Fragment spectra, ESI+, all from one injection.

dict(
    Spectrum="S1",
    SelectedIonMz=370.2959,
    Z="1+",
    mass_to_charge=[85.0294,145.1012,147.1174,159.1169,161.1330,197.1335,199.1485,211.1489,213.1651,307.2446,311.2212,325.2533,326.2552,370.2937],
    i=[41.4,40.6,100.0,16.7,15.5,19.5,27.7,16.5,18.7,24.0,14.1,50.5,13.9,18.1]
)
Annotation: Lipid: CAR 14:1 (C21H39NO4, [M+H]+). Retention 366 s.
Annotated peaks: 85.0294 = C4H5O2+; 145.1012 = C11H13+; 147.1174 = C11H15+; 159.1169 = C12H15+; 161.1330 = C12H17+; 197.1335 = C15H17+ loss of C6H23NO4; 199.1485 = C15H19+ loss of C6H21NO4; 311.2212 = C18H31O4+ loss of C3H9N; 370.2937 = C21H40NO4+ precursor

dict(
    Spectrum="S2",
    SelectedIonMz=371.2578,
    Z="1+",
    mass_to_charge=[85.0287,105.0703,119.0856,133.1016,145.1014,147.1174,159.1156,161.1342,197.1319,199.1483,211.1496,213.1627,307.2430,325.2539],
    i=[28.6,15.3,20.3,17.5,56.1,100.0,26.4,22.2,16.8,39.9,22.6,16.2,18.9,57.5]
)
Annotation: The ion is C24H35O3+. Estimated probability 1.00. Retention 367 s.
Annotated peaks: 85.0287 = C4H5O2+; 105.0703 = C8H9+; 119.0856 = C9H11+; 133.1016 = C10H13+; 145.1014 = C11H13+; 147.1174 = C11H15+; 197.1319 = C15H17+ loss of C9H18O3; 199.1483 = C15H19+ loss of C9H16O3; 211.1496 = C16H19+ loss of C8H16O3; 307.2430 = C23H31+ loss of CH2O2 + H2O; 325.2539 = C23H33O+ loss of CH2O2

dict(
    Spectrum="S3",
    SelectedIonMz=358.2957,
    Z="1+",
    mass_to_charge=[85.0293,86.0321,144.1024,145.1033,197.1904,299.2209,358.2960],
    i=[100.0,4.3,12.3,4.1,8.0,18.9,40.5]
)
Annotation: Fragments are those of a acylcarnitine. Mass fits CAR 13:0, C20H39NO4, as [M+H]+. Retention 364 s.
Annotated peaks: 85.0293 = C4H5O2+; 144.1024 = C7H14NO2+; 197.1904 = C13H25O+ loss of C7H15NO3; 299.2209 = C17H31O4+ loss of C3H9N; 358.2960 = C20H40NO4+ precursor

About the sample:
Species: Acinonyx jubatus
Mass spectrometer: maXis
Health: healthy
Material: feces
Method: C18 positive ESI maXis
Treatment: original diet (Special Beef)
Study: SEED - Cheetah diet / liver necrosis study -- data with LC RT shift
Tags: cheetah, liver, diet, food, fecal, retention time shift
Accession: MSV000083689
